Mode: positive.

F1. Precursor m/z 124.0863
124.0870 (999, C6H10N3+ precursor), 107.0593 (233, C6H7N2+), 96.0445 (200), 83.0599 (347, C4H7N2+), 68.0576 (116), 66.0325 (334), 59.0615 (90, C2H7N2+), 42.0347 (262, C2H4N+)
ID: The ion is C6H10N3+. Likely class: Diazines. Eluted at 84.4 min.

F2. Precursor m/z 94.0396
94.0396 (999, C4H4N3+ precursor), 78.0336 (160), 67.0285 (906, C3H3N2+), 41.0389 (160), 40.0183 (232, C2H2N+)
ID: Ion C4H4N3+, likely [M+H]+ of C4H3N3; structure open. Eluted at 78.3 min.

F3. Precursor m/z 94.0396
94.0396 (668, C4H4N3+ precursor), 67.0287 (999, C3H3N2+), 52.0191 (228, C3H2N+), 43.0288 (125), 40.0180 (186, C2H2N+)
ID: Ion C4H4N3+, likely [M+H]+ of C4H3N3; structure open. Eluted at 81.4 min.
Chance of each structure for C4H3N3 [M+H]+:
  1H-imidazole-5-carbonitrile, N#Cc1cnc[nH]1, p=8%
  2-(aminomethylidene)propanedinitrile, N#CC(C#N)=CN, p=7%
  none of these, p=85%

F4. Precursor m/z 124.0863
124.0877 (999, C6H10N3+ precursor), 83.0822 (20), 83.0605 (202, C4H7N2+), 81.0567 (49), 80.0515 (305), 42.0337 (310, C2H4N+)
ID: The ion is C6H10N3+. Eluted at 81.5 min.

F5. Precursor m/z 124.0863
124.0858 (740, C6H10N3+ precursor), 106.0653 (288), 97.0793 (102), 83.0611 (490, C4H7N2+), 80.0485 (261, C5H6N+), 42.0344 (999, C2H4N+)
ID: The ion is C6H10N3+. Eluted at 82.0 min.

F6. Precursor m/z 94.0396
94.0391 (560), 92.0359 (84), 67.0296 (999, C3H3N2+), 42.0340 (68), 40.0186 (193, C2H2N+)
ID: Ion C4H4N3+, likely [M+H]+ of C4H3N3; structure open. Eluted at 83.4 min.

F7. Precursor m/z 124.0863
124.0876 (999, C6H10N3+ precursor), 96.0819 (86), 83.0606 (332, C4H7N2+), 66.0343 (156, C4H4N+), 42.0337 (304, C2H4N+)
ID: The ion is C6H10N3+. Likely class: Organonitrogen compounds. Eluted at 80.1 min.

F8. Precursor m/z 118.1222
118.1232 (68, C6H16NO+ precursor), 100.1112 (105, C6H14N+), 72.0808 (147, C4H10N+), 59.0733 (999), 58.0654 (739, C3H8N+), 45.0340 (90, C2H5O+), 44.0500 (174, C2H6N+)
ID: The ion is C6H16NO+. Likely class: Organonitrogen compounds. Eluted at 83.4 min.

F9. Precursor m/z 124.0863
124.0870 (999, C6H10N3+ precursor), 107.0613 (171, C6H7N2+), 107.0455 (71), 83.0601 (284, C4H7N2+), 79.0538 (63), 68.0588 (222), 66.0338 (130, C4H4N+), 42.0340 (979, C2H4N+)
ID: The ion is C6H10N3+. Eluted at 77.2 min.

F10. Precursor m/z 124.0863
124.0867 (999, C6H10N3+ precursor), 83.0605 (709, C4H7N2+), 80.0499 (143, C5H6N+), 64.9387 (30), 55.0559 (233), 42.0346 (437, C2H4N+)
ID: The ion is C6H10N3+. Eluted at 78.9 min.

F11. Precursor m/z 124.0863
124.0870 (999, C6H10N3+ precursor), 107.0618 (244), 83.0603 (403, C4H7N2+), 42.0333 (467, C2H4N+)
ID: The ion is C6H10N3+. Eluted at 82.2 min.

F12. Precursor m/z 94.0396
94.0394 (787, C4H4N3+ precursor), 67.0292 (999, C3H3N2+), 52.0180 (54, C3H2N+), 40.0179 (129, C2H2N+)
ID: Ion C4H4N3+, likely [M+H]+ of C4H3N3; structure open. Eluted at 84.0 min.
Chance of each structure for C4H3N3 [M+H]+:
  1H-imidazole-5-carbonitrile, N#Cc1cnc[nH]1, p=8%
  2-(aminomethylidene)propanedinitrile, N#CC(C#N)=CN, p=7%
  none of these, p=85%

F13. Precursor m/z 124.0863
124.0859 (999, C6H10N3+ precursor), 107.0822 (94), 107.0599 (481, C6H7N2+), 83.0599 (604, C4H7N2+), 42.0345 (982, C2H4N+)
ID: The ion is C6H10N3+. Eluted at 78.9 min.

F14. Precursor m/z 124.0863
124.0869 (990, C6H10N3+ precursor), 107.0605 (307, C6H7N2+), 96.0813 (115), 96.0439 (308), 83.0599 (645, C4H7N2+), 42.0342 (999, C2H4N+)
ID: The ion is C6H10N3+. Eluted at 80.7 min.

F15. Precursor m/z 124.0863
124.0881 (890, C6H10N3+ precursor), 109.0508 (162), 107.0828 (284), 107.0581 (177), 96.0428 (149), 83.0606 (999, C4H7N2+), 42.0339 (977, C2H4N+)
ID: The ion is C6H10N3+. Eluted at 76.7 min.

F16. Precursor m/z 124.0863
124.0868 (999, C6H10N3+ precursor), 107.0587 (273), 106.0635 (88), 83.0602 (163, C4H7N2+), 81.0416 (92), 80.0577 (115), 66.0343 (172, C4H4N+), 42.0339 (533, C2H4N+)
ID: The ion is C6H10N3+. Eluted at 84.0 min.

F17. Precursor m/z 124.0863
124.0857 (999, C6H10N3+ precursor), 107.0586 (178), 83.0611 (219, C4H7N2+), 81.0584 (196), 80.0500 (197, C5H6N+), 43.0179 (156), 42.0338 (243, C2H4N+)
ID: The ion is C6H10N3+. Eluted at 80.1 min.

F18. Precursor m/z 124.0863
124.0860 (999, C6H10N3+ precursor), 94.0613 (154), 83.0612 (522, C4H7N2+), 67.0524 (92), 42.0339 (604, C2H4N+)
ID: The ion is C6H10N3+. Eluted at 83.4 min.

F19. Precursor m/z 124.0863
124.0863 (836, C6H10N3+ precursor), 107.0572 (115), 95.0575 (167), 83.0598 (999, C4H7N2+), 82.0490 (207), 42.0336 (590, C2H4N+)
ID: The ion is C6H10N3+. Eluted at 79.5 min.

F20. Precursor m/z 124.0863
124.0856 (679, C6H10N3+ precursor), 94.0430 (471), 83.0948 (48), 83.0613 (999, C4H7N2+), 42.0336 (625, C2H4N+)
ID: The ion is C6H10N3+. Likely class: Organonitrogen compounds. Eluted at 76.1 min.

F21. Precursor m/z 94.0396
94.0403 (629, C4H4N3+ precursor), 67.0295 (999, C3H3N2+), 52.0182 (171, C3H2N+), 40.0187 (166, C2H2N+)
ID: Ion C4H4N3+, likely [M+H]+ of C4H3N3; structure open. Eluted at 78.9 min.
Chance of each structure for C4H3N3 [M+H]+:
  1H-imidazole-5-carbonitrile, N#Cc1cnc[nH]1, p=8%
  2-(aminomethylidene)propanedinitrile, N#CC(C#N)=CN, p=7%
  none of these, p=85%

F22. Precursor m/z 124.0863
124.0869 (999, C6H10N3+ precursor), 107.0592 (155, C6H7N2+), 96.0620 (104), 83.0608 (779, C4H7N2+), 66.0342 (155, C4H4N+), 42.0346 (778, C2H4N+)
ID: The ion is C6H10N3+. Eluted at 78.4 min.

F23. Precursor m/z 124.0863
124.0870 (999, C6H10N3+ precursor), 107.0602 (119, C6H7N2+), 94.0602 (77), 83.0601 (470, C4H7N2+), 70.0299 (103), 42.0713 (30), 42.0335 (199, C2H4N+)
ID: The ion is C6H10N3+. Eluted at 76.7 min.

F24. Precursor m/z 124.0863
124.0859 (999, C6H10N3+ precursor), 122.0226 (120), 107.0577 (32), 83.0601 (786, C4H7N2+), 55.0393 (267), 42.0342 (252, C2H4N+)
ID: The ion is C6H10N3+. Likely class: Organonitrogen compounds. Eluted at 77.8 min.

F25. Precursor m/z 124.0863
124.0881 (784, C6H10N3+ precursor), 96.0406 (46), 83.0592 (999, C4H7N2+), 81.0690 (56), 79.0534 (230), 42.0339 (641, C2H4N+)
ID: The ion is C6H10N3+. Eluted at 77.8 min.

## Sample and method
Source: Homo sapiens
Instrument: 6545 Q-TOF LC/MS
Sample metadata: dose: 12 uL injection
Study: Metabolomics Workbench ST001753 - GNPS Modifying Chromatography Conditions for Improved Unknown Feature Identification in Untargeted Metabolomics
Tags: GNPS
